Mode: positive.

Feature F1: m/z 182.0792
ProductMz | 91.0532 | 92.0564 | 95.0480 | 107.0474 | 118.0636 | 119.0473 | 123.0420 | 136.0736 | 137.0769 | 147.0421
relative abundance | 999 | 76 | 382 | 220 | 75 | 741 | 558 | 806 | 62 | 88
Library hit: Tyrosine; C9H11NO3; [M+H]+; NC(Cc1ccc(O)cc1)C(=O)O. It comes off at 20 s.
Peak formulas, by exact mass: 147.0421 = C9H7O2+ loss of H2O + NH3; 136.0736 = C8H10NO+ tyrosine immonium; 123.0420 = C7H7O2+ loss of C2H5NO; 119.0473 = C8H7O+ loss of CH5NO2; 118.0636 = C8H8N+ loss of CH2O2 + H2O; 107.0474 = C7H7O+ hydroxybenzyl; 95.0480 = C6H7O+ loss of C3H5NO2; 91.0532 = C7H7+ benzyl/tropylium

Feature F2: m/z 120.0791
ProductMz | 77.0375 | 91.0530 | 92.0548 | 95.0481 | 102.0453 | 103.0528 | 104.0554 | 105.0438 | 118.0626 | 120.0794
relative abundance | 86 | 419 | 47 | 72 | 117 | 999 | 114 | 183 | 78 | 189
The ion is C8H10N+. Estimated probability 1.00. It comes off at 31 s.
Peak formulas, by exact mass: 120.0794 = C8H10N+ (precursor); 103.0528 = C8H7+ loss of NH3; 91.0530 = C7H7+ loss of CH3N; 77.0375 = C6H5+ loss of C2H5N

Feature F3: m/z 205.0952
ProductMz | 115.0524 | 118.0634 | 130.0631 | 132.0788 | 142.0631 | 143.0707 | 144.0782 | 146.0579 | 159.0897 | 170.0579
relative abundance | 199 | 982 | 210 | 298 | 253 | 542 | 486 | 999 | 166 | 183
[M+H]+ of Tryptophan (C11H12N2O2); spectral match. NC(Cc1c[nH]c2ccccc12)C(=O)O. It comes off at 54 s.
Peak formulas, by exact mass: 170.0579 = C11H8NO+ loss of H2O + NH3; 159.0897 = C10H11N2+ tryptophan immonium; 146.0579 = C9H8NO+ loss of C2H5NO; 144.0782 = C10H10N+ loss of CH3NO2; 142.0631 = C10H8N+ loss of CH5NO2; 132.0788 = C9H10N+ loss of C2H3NO2; 130.0631 = C9H8N+ indolylmethyl (quinolinium); 118.0634 = C8H8N+ loss of C3H5NO2; 115.0524 = C9H7+ loss of C2H6N2O2

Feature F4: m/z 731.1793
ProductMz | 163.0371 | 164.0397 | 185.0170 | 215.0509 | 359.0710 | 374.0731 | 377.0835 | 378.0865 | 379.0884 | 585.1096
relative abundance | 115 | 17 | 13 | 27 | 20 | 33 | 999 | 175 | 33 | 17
The ion is C32H36NaO18+. Estimated probability 0.94. It comes off at 124 s.
Peak formulas, by exact mass: 163.0371 = C9H7O3+

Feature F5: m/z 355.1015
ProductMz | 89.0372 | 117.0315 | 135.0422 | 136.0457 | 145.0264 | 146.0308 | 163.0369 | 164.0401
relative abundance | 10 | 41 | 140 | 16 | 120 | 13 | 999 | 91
[M+H]+ of Chlorogenic Acid (C16H18O9); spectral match. O=C(C=Cc1ccc(O)c(O)c1)OC1CC(O)(C(=O)O)CC(O)C1O Ambiguous: Cryptochlorogenic acid (O=C(C=Cc1ccc(O)c(O)c1)OC1C(O)CC(O)(C(=O)O)CC1O) fits too. It comes off at 125 s.
Peak formulas, by exact mass: 163.0369 = C9H7O3+; 145.0264 = C9H5O2+; 135.0422 = C8H7O2+; 117.0315 = C8H5O+

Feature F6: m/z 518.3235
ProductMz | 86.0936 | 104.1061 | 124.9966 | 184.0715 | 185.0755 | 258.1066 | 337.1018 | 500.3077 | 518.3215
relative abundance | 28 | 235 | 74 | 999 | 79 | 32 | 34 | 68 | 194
Fragments are those of a lysophosphatidylcholine. Mass fits LPC 18:3, C26H48NO7P, as [M+H]+. It comes off at 390 s.
Peak formulas, by exact mass: 518.3215 = C26H49NO7P+ (precursor); 500.3077 = C26H47NO6P+ loss of H2O; 124.9966 = C2H6O4P+; 104.1061 = C5H14NO+

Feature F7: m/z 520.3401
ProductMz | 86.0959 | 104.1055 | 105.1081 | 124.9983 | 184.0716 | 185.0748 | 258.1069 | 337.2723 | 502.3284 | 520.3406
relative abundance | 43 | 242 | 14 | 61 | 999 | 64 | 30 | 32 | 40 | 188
[M+H]+ of LPC 18:2, C26H50NO7P (rule-based lipid annotation). It comes off at 409 s.
Peak formulas, by exact mass: 502.3284 = C26H49NO6P+ loss of H2O; 124.9983 = C2H6O4P+; 104.1055 = C5H14NO+; 86.0959 = C5H12N+

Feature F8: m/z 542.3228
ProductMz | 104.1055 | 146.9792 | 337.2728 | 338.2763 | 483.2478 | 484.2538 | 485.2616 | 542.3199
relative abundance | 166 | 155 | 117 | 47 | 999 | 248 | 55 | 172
Likely formula C26H50NO7P ([M+Na]+, ion C26H50NNaO7P+). Class: Glycerophospholipids. Estimated probability 0.99. It comes off at 410 s.
Peak formulas, by exact mass: 542.3199 = C26H50NNaO7P+ (precursor); 485.2616 = C23H43NaO7P+ loss of C3H7N; 483.2478 = C23H41NaO7P+ loss of C3H9N; 146.9792 = C2H5NaO4P+; 104.1055 = C5H14NO+

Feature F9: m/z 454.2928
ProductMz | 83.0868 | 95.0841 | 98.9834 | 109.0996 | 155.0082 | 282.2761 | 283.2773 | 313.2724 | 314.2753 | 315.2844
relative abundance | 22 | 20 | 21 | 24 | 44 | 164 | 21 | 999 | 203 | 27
Level 3: LPE 16:0 | C21H44NO7P | [M+H]+. Branching and the place of the chain on the backbone are not determined. It comes off at 419 s.
Peak formulas, by exact mass: 313.2724 = C19H37O3+; 282.2761 = C18H36NO+; 155.0082 = C3H8O5P+

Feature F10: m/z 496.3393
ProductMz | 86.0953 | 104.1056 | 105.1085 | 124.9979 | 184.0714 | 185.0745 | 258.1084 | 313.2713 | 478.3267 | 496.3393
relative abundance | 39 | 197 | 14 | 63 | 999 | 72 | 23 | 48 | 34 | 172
LPC 16:0, C24H50NO7P, [M+H]+; lysophosphatidylcholine by its class-specific fragments. It comes off at 422 s.
Peak formulas, by exact mass: 496.3393 = C24H51NO7P+ (precursor); 313.2713 = C19H37O3+; 124.9979 = C2H6O4P+; 104.1056 = C5H14NO+

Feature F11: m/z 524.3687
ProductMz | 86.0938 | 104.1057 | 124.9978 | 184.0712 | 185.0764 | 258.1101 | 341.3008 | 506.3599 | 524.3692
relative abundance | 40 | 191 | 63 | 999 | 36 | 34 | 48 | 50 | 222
Fragments are those of a lysophosphatidylcholine. Mass fits LPC 18:0, C26H54NO7P, as [M+H]+. It comes off at 460 s.
Peak formulas, by exact mass: 524.3692 = C26H55NO7P+ (precursor); 506.3599 = C26H53NO6P+ loss of H2O; 341.3008 = C21H41O3+; 184.0712 = C5H15NO4P+; 124.9978 = C2H6O4P+; 104.1057 = C5H14NO+

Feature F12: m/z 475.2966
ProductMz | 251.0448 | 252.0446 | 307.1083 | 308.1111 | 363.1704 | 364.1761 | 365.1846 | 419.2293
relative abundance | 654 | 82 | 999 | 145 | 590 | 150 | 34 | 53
Likely formula C28H43O4P ([M+H]+, ion C28H44O4P+). Estimated probability 0.90. It comes off at 492 s.
Peak formulas, by exact mass: 419.2293 = C24H36O4P+ loss of C4H8; 363.1704 = C20H28O4P+; 307.1083 = C16H20O4P+
Structure candidates for C28H43O4P [M+H]+, most likely first: bis(2,4-ditert-butylphenyl) hydrogen phosphate, CC(C)(C)c1ccc(OP(=O)(O)Oc2ccc(C(C)(C)C)cc2C(C)(C)C)c(C(C)(C)C)c1 0.30; bis(2,6-ditert-butylphenyl) hydrogen phosphate, CC(C)(C)c1cccc(C(C)(C)C)c1OP(=O)(O)Oc1c(C(C)(C)C)cccc1C(C)(C)C 0.07; CC(C)(C)CC(C)(C)c1ccc(OP(=O)(O)Oc2ccc(C(C)(C)CC(C)(C)C)cc2)cc1 0.04; bis(3,5-ditert-butylphenyl) hydrogen phosphate, CC(C)(C)c1cc(OP(=O)(O)Oc2cc(C(C)(C)C)cc(C(C)(C)C)c2)cc(C(C)(C)C)c1 0.03; something else 0.56

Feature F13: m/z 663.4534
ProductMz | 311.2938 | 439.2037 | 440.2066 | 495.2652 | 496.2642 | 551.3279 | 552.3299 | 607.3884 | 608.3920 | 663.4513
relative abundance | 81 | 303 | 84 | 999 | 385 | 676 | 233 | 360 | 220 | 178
Tris(2,4-di-tert-butylphenyl)phosphate, C42H63O4P, [M+H]+, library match (level 2). SMILES CC(C)(C)c1ccc(OP(=O)(Oc2ccc(C(C)(C)C)cc2C(C)(C)C)Oc2ccc(C(C)(C)C)cc2C(C)(C)C)c(C(C)(C)C)c1. It comes off at 708 s.
Peak formulas, by exact mass: 663.4513 = C42H64O4P+ (precursor); 607.3884 = C38H56O4P+ loss of C4H8; 551.3279 = C34H48O4P+; 495.2652 = C30H40O4P+

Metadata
Source given for the study: food metagenome
Instrument: maXis
This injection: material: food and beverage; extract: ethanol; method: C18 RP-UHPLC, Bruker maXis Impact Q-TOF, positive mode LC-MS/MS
Title: Global Foodomics dataset 3500
Tags: food
Repository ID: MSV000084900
